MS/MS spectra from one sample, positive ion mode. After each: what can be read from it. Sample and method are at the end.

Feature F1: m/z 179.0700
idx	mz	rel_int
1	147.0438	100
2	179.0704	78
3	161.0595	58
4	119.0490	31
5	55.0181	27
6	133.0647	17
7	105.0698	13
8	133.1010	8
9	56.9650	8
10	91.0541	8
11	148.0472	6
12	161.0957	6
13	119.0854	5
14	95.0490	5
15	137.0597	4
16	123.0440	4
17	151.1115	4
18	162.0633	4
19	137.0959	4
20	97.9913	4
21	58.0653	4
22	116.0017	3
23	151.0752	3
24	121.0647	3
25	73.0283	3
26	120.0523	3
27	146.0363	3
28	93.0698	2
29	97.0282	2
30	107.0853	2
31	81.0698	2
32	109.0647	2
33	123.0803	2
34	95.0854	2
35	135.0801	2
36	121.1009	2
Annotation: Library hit: Coniferyl aldehyde; C10H10O3; [M+H]+; COc1cc(C=CC=O)ccc1O. Belongs to Benzenoids > Phenols. Retention time: 3.4 min.

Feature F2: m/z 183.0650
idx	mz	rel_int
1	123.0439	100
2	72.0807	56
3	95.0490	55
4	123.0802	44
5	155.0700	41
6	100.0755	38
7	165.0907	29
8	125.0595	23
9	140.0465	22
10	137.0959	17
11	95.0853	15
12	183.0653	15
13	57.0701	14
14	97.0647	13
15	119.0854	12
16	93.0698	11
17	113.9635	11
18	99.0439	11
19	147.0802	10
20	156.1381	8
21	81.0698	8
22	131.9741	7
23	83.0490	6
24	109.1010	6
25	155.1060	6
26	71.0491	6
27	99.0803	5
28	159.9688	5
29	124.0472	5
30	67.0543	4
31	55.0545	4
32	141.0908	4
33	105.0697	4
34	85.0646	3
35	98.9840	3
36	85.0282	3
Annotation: Ion C9H11O4+, likely [M+H]+ of C9H10O4; structure open. Retention time: 3.5 min.
Possible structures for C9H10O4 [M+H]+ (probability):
  Syringaldehyde, COc1cc(C=O)cc(OC)c1O 0.11
  not listed 0.89

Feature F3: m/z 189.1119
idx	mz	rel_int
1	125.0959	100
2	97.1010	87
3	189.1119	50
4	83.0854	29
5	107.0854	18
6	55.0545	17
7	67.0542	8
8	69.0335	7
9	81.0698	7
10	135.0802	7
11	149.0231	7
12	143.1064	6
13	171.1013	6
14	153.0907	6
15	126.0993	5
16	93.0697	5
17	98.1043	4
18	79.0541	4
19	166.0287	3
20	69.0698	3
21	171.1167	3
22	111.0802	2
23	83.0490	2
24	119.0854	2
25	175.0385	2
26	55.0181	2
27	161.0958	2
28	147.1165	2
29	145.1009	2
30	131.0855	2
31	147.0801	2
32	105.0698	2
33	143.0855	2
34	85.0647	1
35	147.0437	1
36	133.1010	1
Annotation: Putatively Azelaic acid (C9H16O4, [M+H]+): O=C(O)CCCCCCCC(=O)O Lipid shorthand: FA 9:1;O2. Compound class: Lipids and lipid-like molecules / Fatty Acyls. Retention time: 3.5 min.

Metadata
Source given for the study: built environment
Mass spectrometer: Q Exactive
Study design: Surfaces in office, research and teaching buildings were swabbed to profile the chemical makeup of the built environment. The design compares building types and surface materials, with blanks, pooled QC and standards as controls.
Material: metal surface swab
Surface location: door_handle_labOrOffice
Setting: teaching building
Extract: 50% ethanol
Method: C18 positive ESI Q Exactive Plus
Dataset: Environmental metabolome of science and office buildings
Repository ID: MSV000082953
